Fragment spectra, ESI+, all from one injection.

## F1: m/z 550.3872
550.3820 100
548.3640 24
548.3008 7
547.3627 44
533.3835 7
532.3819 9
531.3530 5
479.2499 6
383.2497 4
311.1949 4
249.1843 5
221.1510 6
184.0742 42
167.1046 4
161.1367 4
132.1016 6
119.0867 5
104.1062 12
Peaks explained: 184.0742 C5H15NO4P+, 132.1016 C6H14NO2+, 119.0867 C9H11+, 104.1062 C5H14NO+. Fragments are those of a lysophosphatidylcholine. Mass fits LPC 20:1, C28H56NO7P, as [M+H]+. It comes off at 8.7 min.

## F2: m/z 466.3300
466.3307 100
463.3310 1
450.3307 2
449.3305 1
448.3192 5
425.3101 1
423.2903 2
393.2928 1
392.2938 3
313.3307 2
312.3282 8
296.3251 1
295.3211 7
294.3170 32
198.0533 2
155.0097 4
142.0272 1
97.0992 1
Ion C23H49NO6P+, likely [M+H]+ of C23H48NO6P; structure open. Class: Glycerophospholipids. Confidence 0.97. It comes off at 8.7 min.
Chance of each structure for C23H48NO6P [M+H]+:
  CCCCCCCCC=CCCCCCCCCNCCOP(=O)(O)OCC(O)CO (in silico) 0.09
  something else 0.91

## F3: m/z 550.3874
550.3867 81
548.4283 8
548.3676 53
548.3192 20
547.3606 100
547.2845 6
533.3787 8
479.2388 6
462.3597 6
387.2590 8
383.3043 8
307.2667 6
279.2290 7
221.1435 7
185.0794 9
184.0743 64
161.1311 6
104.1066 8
Main product ions: 462.3597 C28H48NO4+, 184.0743 C5H15NO4P+, 104.1066 C5H14NO+. lysophosphatidylcholine; LPC 20:1; C28H56NO7P; [M+H]+. It comes off at 8.7 min.

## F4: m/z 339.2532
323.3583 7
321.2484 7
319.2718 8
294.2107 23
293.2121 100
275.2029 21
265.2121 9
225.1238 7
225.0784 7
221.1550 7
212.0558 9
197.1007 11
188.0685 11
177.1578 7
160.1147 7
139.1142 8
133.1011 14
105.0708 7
Assigned ions: 293.2121 C18H29O3+, 221.1550 C14H21O2+, 133.1011 C10H13+, 105.0708 C8H9+. Composition C20H35O4+; not identified further. Confidence 0.95. It comes off at 8.8 min.

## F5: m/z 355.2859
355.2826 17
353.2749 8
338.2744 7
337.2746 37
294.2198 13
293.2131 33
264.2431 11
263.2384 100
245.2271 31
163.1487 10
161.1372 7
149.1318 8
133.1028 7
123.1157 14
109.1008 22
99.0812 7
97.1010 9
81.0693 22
The precursor loses H2O (water) to 337.2746. C21H38O4, [M+H]+: MG 18:2 or an isomer (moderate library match). Class: monoacylglycerol. It comes off at 9.0 min.

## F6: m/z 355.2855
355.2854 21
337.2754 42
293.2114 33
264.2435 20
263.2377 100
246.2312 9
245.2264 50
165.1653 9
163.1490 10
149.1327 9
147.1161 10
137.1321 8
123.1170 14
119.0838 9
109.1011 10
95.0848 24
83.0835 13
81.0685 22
Neutral losses: H2O (water) to 337.2754. Tentative: MG 18:2 (C21H38O4, [M+H]+). Belongs to monoacylglycerol. It comes off at 9.0 min.

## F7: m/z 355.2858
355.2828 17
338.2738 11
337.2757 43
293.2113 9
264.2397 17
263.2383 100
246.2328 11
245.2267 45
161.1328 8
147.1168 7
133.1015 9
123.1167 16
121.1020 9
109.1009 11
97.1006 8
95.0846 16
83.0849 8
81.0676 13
The precursor loses H2O (water) to 337.2757. MG 18:2, C21H38O4, [M+H]+ (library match). (monoacylglycerol). It comes off at 9.0 min.

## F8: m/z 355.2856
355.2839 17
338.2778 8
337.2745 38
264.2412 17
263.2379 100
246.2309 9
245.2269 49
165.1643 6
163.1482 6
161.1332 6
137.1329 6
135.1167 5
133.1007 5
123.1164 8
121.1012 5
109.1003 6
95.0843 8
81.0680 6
The precursor loses H2O (water) to 337.2745. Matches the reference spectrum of MG 18:2: C21H38O4, ion [M+H]+. (monoacylglycerol). It comes off at 9.1 min.

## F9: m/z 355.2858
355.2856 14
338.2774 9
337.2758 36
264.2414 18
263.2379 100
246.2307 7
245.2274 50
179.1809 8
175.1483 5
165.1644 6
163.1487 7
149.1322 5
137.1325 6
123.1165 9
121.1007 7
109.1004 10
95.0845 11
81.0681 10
Fragment formulas: 263.2379 C18H31O+, 245.2274 C18H29+. MG 18:2, C21H38O4, [M+H]+ (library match). Double-bond position and branching are not determined. Class: monoacylglycerol. It comes off at 9.2 min.

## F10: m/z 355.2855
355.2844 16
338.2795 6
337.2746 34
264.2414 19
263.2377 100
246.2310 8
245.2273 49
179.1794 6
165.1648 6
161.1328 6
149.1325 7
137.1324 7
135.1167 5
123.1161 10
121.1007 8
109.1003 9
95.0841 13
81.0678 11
Neutral losses: H2O (water) to 337.2746. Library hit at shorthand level: MG 18:2 | C21H38O4 | [M+H]+. Class: monoacylglycerol. It comes off at 9.2 min.

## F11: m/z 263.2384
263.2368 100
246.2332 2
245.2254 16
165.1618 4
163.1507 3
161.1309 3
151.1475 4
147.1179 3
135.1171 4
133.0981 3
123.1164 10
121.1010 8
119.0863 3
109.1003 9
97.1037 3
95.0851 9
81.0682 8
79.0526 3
Fragments: 245.2254 C18H29+, 123.1164 C9H15+, 109.1003 C8H13+. Composition C18H31O+; not identified further. Class: Fatty Acyls. Possibly formed in the source. Confidence 1.00. It comes off at 9.2 min.

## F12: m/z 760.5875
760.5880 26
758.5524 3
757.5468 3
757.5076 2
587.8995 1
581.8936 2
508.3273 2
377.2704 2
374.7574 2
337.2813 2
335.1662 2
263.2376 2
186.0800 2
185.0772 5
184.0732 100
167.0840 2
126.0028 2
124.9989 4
[M+H]+ of PC 34:1, C42H82NO8P (rule-based lipid annotation). Sum composition; the individual chains are not resolved. It comes off at 9.2 min.

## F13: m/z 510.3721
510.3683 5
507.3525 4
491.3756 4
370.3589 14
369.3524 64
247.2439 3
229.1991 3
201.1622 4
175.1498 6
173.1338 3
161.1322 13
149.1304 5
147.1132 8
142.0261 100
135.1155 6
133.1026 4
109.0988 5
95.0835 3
The precursor loses C2H8NO4P (phosphoethanolamine) to 369.3524. [M+H]+ of C29H52NO4P; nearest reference P(=O)(O)(OCCN)OC1CCC2(C)C(=CCC3C2CCC2(C)C(C(C)CCCC(C)C)CCC32)C1, or a close isomer. It comes off at 9.3 min.

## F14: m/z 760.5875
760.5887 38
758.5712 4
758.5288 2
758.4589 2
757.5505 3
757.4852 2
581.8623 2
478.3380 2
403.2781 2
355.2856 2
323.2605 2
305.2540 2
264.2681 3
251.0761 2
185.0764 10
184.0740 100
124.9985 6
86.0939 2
Fragments are those of a phosphatidylcholine. Mass fits PC 34:1, C42H82NO8P, as [M+H]+. Only the total of carbons and double bonds is known. It comes off at 9.3 min.

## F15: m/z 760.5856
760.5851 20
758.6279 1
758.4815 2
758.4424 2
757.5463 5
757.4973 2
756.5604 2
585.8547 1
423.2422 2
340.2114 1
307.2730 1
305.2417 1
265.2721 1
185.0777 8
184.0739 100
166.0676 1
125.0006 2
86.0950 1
phosphatidylcholine; PC 34:1; C42H82NO8P; [M+H]+. Only the total of carbons and double bonds is known. It comes off at 9.3 min.

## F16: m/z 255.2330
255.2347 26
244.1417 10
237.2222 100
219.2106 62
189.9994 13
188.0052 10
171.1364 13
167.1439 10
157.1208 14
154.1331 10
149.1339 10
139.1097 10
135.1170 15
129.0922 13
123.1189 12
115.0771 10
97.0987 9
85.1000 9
Fragment formulas: 237.2222 C16H29O+, 219.2106 C16H27+, 167.1439 C11H19O+, 135.1170 C10H15+. Composition C16H31O2+; not identified further. Confidence 1.00. It comes off at 9.5 min.

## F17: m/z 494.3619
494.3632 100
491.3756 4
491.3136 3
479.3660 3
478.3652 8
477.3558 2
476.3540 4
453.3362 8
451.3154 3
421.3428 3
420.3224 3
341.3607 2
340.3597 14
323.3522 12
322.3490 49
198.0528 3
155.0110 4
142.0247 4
Peaks explained: 340.3597 C22H46NO+, 322.3490 C22H44N+. [M+H]+ of C25H52NO6P. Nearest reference: LPE O-20:1; the fit is partial. Double-bond position and branching are not determined. Class: ether lysophosphatidylethanolamine. It comes off at 9.6 min.

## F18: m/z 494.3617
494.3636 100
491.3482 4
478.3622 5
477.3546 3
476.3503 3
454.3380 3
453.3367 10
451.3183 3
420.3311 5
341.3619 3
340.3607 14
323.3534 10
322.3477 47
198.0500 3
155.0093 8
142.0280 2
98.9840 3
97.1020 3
Assigned ions: 453.3367 C23H50O6P+, 322.3477 C22H44N+. [M+H]+ of LPE O-20:1, C25H52NO6P. Confidence 0.92. It comes off at 9.6 min.

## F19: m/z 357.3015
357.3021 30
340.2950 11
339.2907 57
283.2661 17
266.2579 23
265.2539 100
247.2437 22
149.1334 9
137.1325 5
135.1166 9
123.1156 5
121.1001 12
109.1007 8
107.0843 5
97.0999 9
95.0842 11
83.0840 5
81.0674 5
Fragment formulas: 339.2907 C21H39O3+, 265.2539 C18H33O+, 247.2437 C18H31+. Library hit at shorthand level: MG 18:1 | C21H40O4 | [M+H]+. Double-bond position and branching are not determined. Class: monoacylglycerol. It comes off at 9.7 min.

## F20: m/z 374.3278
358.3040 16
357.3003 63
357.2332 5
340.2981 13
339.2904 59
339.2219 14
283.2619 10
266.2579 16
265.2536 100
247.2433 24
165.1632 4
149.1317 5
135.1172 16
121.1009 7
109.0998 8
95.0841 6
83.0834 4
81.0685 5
Peaks explained: 357.3003 C21H41O4+, 339.2904 C21H39O3+, 265.2536 C18H33O+, 247.2433 C18H31+. [M+NH4]+ of MG 18:1, C21H40O4. Confidence 0.93. It comes off at 9.8 min.

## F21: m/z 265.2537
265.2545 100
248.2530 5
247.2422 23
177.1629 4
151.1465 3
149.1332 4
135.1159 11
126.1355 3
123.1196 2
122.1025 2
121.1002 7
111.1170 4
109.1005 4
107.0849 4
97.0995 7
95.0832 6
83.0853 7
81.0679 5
Fragment formulas: 247.2422 C18H31+, 149.1332 C11H17+, 135.1159 C10H15+, 121.1002 C9H13+, 111.1170 C8H15+, 83.0853 C6H11+. Composition C18H33O+; not identified further. Class: Fatty Acyls. Possibly formed in the source. Confidence 1.00. It comes off at 9.8 min.

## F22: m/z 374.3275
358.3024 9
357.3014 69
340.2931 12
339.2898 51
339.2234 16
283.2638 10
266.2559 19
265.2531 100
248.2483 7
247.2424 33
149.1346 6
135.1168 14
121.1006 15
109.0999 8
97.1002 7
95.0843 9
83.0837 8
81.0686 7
Main product ions: 357.3014 C21H41O4+, 339.2898 C21H39O3+, 265.2531 C18H33O+, 247.2424 C18H31+. [M+NH4]+ of MG 18:1, C21H40O4. Confidence 0.93. It comes off at 9.9 min.

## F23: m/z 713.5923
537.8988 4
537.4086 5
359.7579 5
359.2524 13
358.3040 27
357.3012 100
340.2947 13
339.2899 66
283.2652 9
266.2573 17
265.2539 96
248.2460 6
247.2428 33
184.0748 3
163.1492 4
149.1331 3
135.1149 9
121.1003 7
Fragments: 357.3012 C21H41O4+, 339.2899 C21H39O3+, 265.2539 C18H33O+. Composition C42H81O8+; not identified further. Class: Glycerolipids. Confidence 0.99. It comes off at 9.9 min.

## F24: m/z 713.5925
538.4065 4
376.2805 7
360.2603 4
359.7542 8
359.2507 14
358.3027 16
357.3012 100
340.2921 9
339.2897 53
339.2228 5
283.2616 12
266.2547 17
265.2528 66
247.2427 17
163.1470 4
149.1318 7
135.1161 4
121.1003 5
Main product ions: 357.3012 C21H41O4+, 265.2528 C18H33O+. Composition C42H81O8+; not identified further. Class: Glycerolipids. Confidence 0.99. It comes off at 9.9 min.

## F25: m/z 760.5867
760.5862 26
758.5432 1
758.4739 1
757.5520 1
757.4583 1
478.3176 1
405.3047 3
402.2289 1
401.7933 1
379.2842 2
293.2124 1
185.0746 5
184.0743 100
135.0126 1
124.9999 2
Level 3: PC 34:1 | C42H82NO8P | [M+H]+. It comes off at 10.0 min.

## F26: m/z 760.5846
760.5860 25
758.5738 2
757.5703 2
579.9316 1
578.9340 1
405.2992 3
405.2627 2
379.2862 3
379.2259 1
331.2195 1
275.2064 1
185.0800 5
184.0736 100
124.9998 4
phosphatidylcholine; PC 34:1; C42H82NO8P; [M+H]+. Sum composition; the individual chains are not resolved. It comes off at 10.0 min.

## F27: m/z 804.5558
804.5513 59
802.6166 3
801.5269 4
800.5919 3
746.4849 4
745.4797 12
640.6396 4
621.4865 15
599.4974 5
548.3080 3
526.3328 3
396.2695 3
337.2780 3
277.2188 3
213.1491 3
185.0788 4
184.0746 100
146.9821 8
[M+H]+ of PC 38:7, C46H78NO8P. Confidence 0.91. It comes off at 10.1 min.

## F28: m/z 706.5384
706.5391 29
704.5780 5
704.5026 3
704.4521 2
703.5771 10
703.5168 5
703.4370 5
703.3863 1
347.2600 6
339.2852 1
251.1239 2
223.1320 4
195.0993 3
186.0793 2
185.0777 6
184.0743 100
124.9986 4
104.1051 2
Peaks explained: 347.2600 C22H35O3+, 223.1320 C13H19O3+, 184.0743 C5H15NO4P+. Lipid: PC 30:0 (C38H76NO8P, [M+H]+). Sum composition; the individual chains are not resolved. It comes off at 10.3 min.

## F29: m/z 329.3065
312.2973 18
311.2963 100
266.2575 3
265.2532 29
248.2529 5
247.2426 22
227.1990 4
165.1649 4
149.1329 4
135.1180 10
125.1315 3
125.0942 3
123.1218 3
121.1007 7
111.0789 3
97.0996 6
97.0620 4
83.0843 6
Fragment formulas: 311.2963 C20H39O2+, 265.2532 C18H33O+, 247.2426 C18H31+, 135.1180 C10H15+. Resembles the [M+H]+ spectrum of Methyl 12-hydroxyoctadecanoate (CCCCCCC(O)CCCCCCCCCCC(=O)OC, m/z 315.2894); the precursor differs by +CH2. Ion C20H41O3+, neutral C20H40O3. The scaffold is a hypothesis. It comes off at 10.4 min.

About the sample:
Sample origin: Mus musculus
Instrument: maXis
Preparation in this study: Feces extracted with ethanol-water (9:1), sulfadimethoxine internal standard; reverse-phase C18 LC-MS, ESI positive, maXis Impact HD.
Strain: C57Bl/6
Time: 11 months
Material: feces
Genotype: Iga knockout
Method: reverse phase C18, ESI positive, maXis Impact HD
Treatment: high-fat diet
Extract: ethanol-water (9:1)
Health: obese no IgA
Antibiotics: none
Study: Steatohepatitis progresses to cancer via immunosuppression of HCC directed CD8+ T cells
